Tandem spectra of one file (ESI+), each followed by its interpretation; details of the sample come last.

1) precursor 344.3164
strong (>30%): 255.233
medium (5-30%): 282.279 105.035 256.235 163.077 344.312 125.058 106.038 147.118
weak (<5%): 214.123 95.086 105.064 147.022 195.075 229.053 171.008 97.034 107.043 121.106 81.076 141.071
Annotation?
Composition C20H42NO3+; not identified further. RT 5.9 min.
Peak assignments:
m/z 95.086 C7H11+
m/z 255.233 C16H31O2+ loss of C4H11NO
m/z 282.279 C18H36NO+ loss of C2H6O2
m/z 344.312 C20H42NO3+ precursor

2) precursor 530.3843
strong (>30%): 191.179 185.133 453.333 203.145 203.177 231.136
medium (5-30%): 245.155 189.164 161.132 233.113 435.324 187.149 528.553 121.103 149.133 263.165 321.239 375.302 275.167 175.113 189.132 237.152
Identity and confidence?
Composition C32H52NO5+; not identified further. RT 7.5 min.
Peak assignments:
m/z 149.133 C11H17+
m/z 161.132 C12H17+
m/z 175.113 C12H15O+
m/z 185.133 C14H17+
m/z 187.149 C14H19+
m/z 189.164 C14H21+
m/z 191.179 C14H23+
m/z 237.152 C17H19N+•
m/z 245.155 C16H21O2+
m/z 263.165 C16H23O3+
m/z 275.167 C20H21N+•
m/z 435.324 C30H43O2+ loss of C2H9NO3

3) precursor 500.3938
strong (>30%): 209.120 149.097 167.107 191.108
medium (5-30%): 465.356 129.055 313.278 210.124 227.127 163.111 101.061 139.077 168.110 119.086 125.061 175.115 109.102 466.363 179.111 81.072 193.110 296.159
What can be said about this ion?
Composition C28H54NO6+; not identified further. RT 8.0 min.
Peak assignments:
m/z 101.061 C5H9O2+
m/z 109.102 C8H13+
m/z 119.086 C9H11+
m/z 129.055 C6H9O3+
m/z 167.107 C10H15O2+
m/z 209.120 C15H15N+•
m/z 227.127 C12H19O4+
m/z 465.356 C28H49O5+ loss of H2O + NH3
m/z 466.363 C28H50O5+•

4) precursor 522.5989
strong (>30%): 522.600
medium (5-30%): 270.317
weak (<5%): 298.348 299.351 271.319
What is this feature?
Composition C36H76N+; not identified further. Class: Organonitrogen compounds. RT 9.1 min.
Peak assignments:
m/z 270.317 C18H40N+
m/z 298.348 C20H44N+
m/z 522.600 C36H76N+ precursor

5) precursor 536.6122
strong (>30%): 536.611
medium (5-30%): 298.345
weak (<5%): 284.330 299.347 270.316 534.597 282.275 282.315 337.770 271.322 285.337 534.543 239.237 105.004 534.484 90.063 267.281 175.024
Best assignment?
Composition C37H78N+; not identified further. RT 9.9 min.
Possible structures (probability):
heptadecyl-dimethyl-octadecylazanium, CCCCCCCCCCCCCCCCCC[N+](C)(C)CCCCCCCCCCCCCCCCC as [M]+ 0.19
N-methyl-N-octadecyloctadecan-1-amine, CCCCCCCCCCCCCCCCCCN(C)CCCCCCCCCCCCCCCCCC as [M+H]+ 0.03
none of these 0.78
Peak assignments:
m/z 270.316 C18H40N+
m/z 282.315 C19H40N+
m/z 284.330 C19H42N+
m/z 298.345 C20H44N+
m/z 536.611 C37H78N+ precursor

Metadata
Source: Homo sapiens
Mass spectrometer: maXis
Sample metadata: extract: methanol 100%; treatment: immunosuppressant therapy after organ transplant; clinical group: transplant recipients, chronic illness; material: hand skin swab; method: reverse phase C18, ESI positive, maXis Impact HD; time: lab visit; side: Right
Title: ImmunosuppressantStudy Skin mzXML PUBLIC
